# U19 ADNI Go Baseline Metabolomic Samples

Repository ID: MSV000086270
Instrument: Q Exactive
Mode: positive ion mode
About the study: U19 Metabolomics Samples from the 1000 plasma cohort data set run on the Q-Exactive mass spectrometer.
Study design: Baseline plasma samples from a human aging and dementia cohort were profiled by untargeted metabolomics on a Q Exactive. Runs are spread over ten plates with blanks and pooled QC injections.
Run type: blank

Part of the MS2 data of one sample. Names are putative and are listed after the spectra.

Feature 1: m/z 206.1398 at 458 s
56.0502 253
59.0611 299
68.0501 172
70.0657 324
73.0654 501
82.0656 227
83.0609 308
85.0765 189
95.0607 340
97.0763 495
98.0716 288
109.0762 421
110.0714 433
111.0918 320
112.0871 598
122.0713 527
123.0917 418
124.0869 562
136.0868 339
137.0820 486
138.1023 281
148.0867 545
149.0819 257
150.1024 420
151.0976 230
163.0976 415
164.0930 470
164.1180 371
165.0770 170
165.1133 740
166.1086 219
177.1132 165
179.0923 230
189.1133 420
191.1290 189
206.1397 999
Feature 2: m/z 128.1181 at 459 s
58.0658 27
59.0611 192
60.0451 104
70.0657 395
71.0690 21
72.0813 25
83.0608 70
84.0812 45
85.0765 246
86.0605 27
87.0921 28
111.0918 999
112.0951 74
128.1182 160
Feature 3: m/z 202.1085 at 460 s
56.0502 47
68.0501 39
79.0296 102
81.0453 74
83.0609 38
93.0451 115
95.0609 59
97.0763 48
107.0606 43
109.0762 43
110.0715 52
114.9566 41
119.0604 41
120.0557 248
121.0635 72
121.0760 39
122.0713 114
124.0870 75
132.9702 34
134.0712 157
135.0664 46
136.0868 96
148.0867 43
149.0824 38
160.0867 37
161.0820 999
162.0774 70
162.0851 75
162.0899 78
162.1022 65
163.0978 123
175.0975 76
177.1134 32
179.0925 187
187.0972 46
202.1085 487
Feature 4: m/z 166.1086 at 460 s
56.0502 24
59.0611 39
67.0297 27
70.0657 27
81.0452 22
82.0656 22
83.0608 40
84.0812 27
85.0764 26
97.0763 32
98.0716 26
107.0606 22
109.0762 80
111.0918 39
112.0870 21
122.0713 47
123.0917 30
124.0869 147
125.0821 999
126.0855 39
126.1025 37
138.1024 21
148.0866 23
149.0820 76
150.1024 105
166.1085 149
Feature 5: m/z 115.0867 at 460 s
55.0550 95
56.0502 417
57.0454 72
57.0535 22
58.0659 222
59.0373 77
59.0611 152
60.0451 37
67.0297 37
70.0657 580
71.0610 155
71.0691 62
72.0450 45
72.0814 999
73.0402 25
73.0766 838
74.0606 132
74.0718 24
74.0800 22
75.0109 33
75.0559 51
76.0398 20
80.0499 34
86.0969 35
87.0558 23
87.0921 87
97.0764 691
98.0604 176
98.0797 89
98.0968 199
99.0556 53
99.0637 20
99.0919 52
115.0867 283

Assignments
1 (206.1398): Ion formula probably C10H16N5+.
Fragment ions: 206.1397 precursor; 189.1133 C10H13N4+ (loss of NH3); 166.1086 C7H12N5+ (loss of C3H4); 165.1133 C8H13N4+ (loss of C2H3N); 164.1180 C9H14N3+ (loss of CH2N2); 164.0930 C7H10N5+ (loss of C3H6); 163.0976 C8H11N4+ (loss of C2H5N); 151.0976 C7H11N4+ (loss of C3H5N); 150.1024 C8H12N3+ (loss of C2H4N2); 149.0819 C7H9N4+ (loss of C3H7N); 148.0867 C8H10N3+ (loss of C2H6N2); 138.1023 C7H12N3+ (loss of C3H4N2); 137.0820 C6H9N4+ (loss of C4H7N); 136.0868 C7H10N3+ (loss of C3H6N2); 124.0869 C6H10N3+ (loss of C4H6N2); 123.0917 C7H11N2+ (loss of C3H5N3); 122.0713 C6H8N3+ (loss of C4H8N2); 112.0871 C5H10N3+ (loss of C5H6N2); 111.0918 C6H11N2+ (loss of C4H5N3); 110.0714 C5H8N3+ (loss of C5H8N2); 109.0762 C6H9N2+ (loss of C4H7N3); 98.0716 C4H8N3+; 97.0763 C5H9N2+; 95.0607 C5H7N2+; 85.0765 C4H9N2+; 83.0609 C4H7N2+; 82.0656 C5H8N+; 70.0657 C4H8N+; 68.0501 C4H6N+; 59.0611 C2H7N2+; 56.0502 C3H6N+
2 (128.1181): The ion is C6H14N3+. Estimated probability 1.00.
Candidates for C6H13N3 [M+H]+, with the chance of each: 0.10 2-(2-methyl-4,5-dihydroimidazol-1-yl)ethanamine, CC1=NCCN1CCN; 0.90 something else
Fragment ions: 128.1182 precursor; 111.0918 C6H11N2+ (loss of NH3); 85.0765 C4H9N2+ (loss of C2H5N); 84.0812 C5H10N+ (loss of CH4N2); 83.0608 C4H7N2+ (loss of C2H7N); 70.0657 C4H8N+ (loss of C2H6N2); 59.0611 C2H7N2+ (loss of C4H7N)
3 (202.1085): The ion is C10H12N5+. Estimated probability 0.99.
Fragment ions: 202.1085 precursor; 175.0975 C9H11N4+ (loss of HCN); 163.0978 C8H11N4+ (loss of C2HN); 162.1022 C9H12N3+ (loss of CN2); 162.0774 C7H8N5+ (loss of C3H4); 161.0820 C8H9N4+ (loss of C2H3N); 148.0867 C8H10N3+ (loss of C2H2N2); 136.0868 C7H10N3+ (loss of C3H2N2); 135.0664 C6H7N4+ (loss of C4H5N); 134.0712 C7H8N3+ (loss of C3H4N2); 124.0870 C6H10N3+ (loss of C4H2N2); 122.0713 C6H8N3+ (loss of C4H4N2); 120.0557 C6H6N3+ (loss of C4H6N2); 119.0604 C7H7N2+ (loss of C3H5N3); 110.0715 C5H8N3+ (loss of C5H4N2); 109.0762 C6H9N2+ (loss of C4H3N3); 107.0606 C6H7N2+ (loss of C4H5N3); 97.0763 C5H9N2+; 95.0609 C5H7N2+; 93.0451 C5H5N2+; 81.0453 C4H5N2+; 79.0296 C4H3N2+; 56.0502 C3H6N+
4 (166.1086): The ion is C7H12N5+.
Fragment ions: 166.1085 precursor; 149.0820 C7H9N4+ (loss of NH3); 125.0821 C5H9N4+ (loss of C2H3N); 124.0869 C6H10N3+ (loss of CH2N2); 122.0713 C6H8N3+ (loss of CH4N2); 109.0762 C6H9N2+ (loss of CH3N3)
5 (115.0867): Ion C5H11N2O+, likely [M+H]+ of C5H10N2O; structure open.
Fragment ions: 115.0867 precursor; 99.0556 C4H7N2O+ (loss of CH4); 98.0604 C5H8NO+ (loss of NH3); 97.0764 C5H9N2+ (loss of H2O); 87.0921 C4H11N2+ (loss of CO); 75.0559 C2H7N2O+ (loss of C3H4); 74.0606 C3H8NO+ (loss of C2H3N); 73.0766 C3H9N2+ (loss of C2H2O); 72.0814 C4H10N+ (loss of HNCO); 72.0450 C3H6NO+ (loss of C2H5N); 71.0610 C3H7N2+ (loss of C2H4O); 70.0657 C4H8N+ (loss of CH3NO); 59.0611 C2H7N2+ (loss of C3H4O); 58.0659 C3H8N+ (loss of C2H3NO); 57.0454 C2H5N2+ (loss of C3H6O); 56.0502 C3H6N+ (loss of C2H5NO); 55.0550 C4H7+ (loss of CH4N2O)
